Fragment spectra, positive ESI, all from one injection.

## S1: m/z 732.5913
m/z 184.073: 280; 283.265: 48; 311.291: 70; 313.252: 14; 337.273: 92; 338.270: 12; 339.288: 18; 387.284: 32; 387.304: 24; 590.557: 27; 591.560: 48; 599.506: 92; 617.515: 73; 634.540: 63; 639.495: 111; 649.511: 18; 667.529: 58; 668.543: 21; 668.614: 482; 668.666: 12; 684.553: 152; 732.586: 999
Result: Level 3: PC O-33:1 | C41H82NO7P | [M+H]+. RT = 7.3 min

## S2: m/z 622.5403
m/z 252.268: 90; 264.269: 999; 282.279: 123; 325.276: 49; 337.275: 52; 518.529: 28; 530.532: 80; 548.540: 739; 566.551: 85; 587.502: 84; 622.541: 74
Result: Tentative composition C38H72NO5+. (p = 0.77). RT = 7.4 min

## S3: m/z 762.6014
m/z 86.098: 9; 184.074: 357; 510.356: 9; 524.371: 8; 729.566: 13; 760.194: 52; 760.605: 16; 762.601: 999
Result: PC 34:0, C42H84NO8P, [M+H]+; phosphatidylcholine by its class-specific fragments. RT = 7.3 min

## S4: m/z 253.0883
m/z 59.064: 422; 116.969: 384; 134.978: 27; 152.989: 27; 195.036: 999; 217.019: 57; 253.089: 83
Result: Unassigned. RT = 7.4 min

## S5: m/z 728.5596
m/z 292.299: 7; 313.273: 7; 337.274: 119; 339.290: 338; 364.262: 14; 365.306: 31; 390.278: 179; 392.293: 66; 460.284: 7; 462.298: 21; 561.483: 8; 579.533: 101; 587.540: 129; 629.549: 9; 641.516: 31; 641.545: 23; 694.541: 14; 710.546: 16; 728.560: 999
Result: Ion formula C41H79NO7P+; adduct and structure open. Likely class: Glycerophospholipids. (p = 0.99). RT = 7.2 min

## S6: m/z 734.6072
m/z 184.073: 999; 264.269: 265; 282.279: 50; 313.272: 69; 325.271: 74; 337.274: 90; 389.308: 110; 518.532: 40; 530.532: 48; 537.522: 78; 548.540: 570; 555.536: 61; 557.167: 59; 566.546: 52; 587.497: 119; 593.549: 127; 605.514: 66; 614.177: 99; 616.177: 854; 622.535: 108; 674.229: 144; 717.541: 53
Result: Lipid: PC O-33:0 (C41H84NO7P, [M+H]+). RT = 7.4 min

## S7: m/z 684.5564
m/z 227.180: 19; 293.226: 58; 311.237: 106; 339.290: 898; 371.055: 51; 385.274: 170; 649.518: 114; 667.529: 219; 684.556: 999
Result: DG 18:1_22:6, C43H70O5, [M+NH4]+; diacylglycerol by its class-specific fragments. RT = 7.5 min

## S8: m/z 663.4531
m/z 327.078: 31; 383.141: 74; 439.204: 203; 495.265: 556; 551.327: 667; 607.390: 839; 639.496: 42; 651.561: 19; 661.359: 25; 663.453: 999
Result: Neutral formula C42H63O4P ([M+H]+); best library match Tris(2,4-di-tert-butylphenyl)phosphate, SMILES CC(C)(C)c1ccc(OP(=O)(Oc2ccc(C(C)(C)C)cc2C(C)(C)C)Oc2ccc(C(C)(C)C)cc2C(C)(C)C)c(C(C)(C)C)c1. Class: Organic acids and derivatives / Organic phosphoric acids and derivatives. RT = 7.5 min

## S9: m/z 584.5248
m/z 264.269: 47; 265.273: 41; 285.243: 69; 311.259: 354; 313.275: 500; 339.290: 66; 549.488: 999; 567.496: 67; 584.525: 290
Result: Head-group and chain ions give diacylglycerol: DG 16:0_16:1, C35H66O5, [M+NH4]+. RT = 7.5 min

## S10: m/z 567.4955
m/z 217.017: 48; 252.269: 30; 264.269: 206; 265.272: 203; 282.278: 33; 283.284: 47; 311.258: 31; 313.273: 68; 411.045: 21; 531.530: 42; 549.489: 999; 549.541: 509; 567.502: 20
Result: C35H67O5+; most likely C35H66O5 as [M+H]+. No structure assigned. Likely class: Glycerolipids. (p = 0.97). RT = 7.5 min

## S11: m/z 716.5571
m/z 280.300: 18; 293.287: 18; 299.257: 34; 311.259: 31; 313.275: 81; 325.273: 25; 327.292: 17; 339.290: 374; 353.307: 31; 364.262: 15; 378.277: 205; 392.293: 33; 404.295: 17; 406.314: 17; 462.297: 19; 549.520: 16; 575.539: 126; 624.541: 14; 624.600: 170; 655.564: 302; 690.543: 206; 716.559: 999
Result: C40H79NO7P+; most likely C40H78NO7P as [M+H]+. No structure assigned. Likely class: Glycerophospholipids. (p = 0.90). RT = 7.4 min

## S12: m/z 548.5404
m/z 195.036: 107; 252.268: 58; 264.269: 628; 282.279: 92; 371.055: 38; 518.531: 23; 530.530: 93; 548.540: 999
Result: Ion formula C36H70NO2+; adduct and structure open. Likely class: Sphingolipids. (p = 1.00) May be an in-source fragment of S6. RT = 7.4 min

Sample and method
Organism or sample type: Rattus norvegicus
Preparation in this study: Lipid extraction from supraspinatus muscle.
Time: 30 days after surgery
Material: supraspinatus muscle
Health: rotator cuff tear
Setting: right shoulder
Study: Metabolomics Workbench ST000666 - GNPS - Rat Rotator Cuff Lipidomics
Keywords: Metabolomics Workbench, ST000666, MS analysis
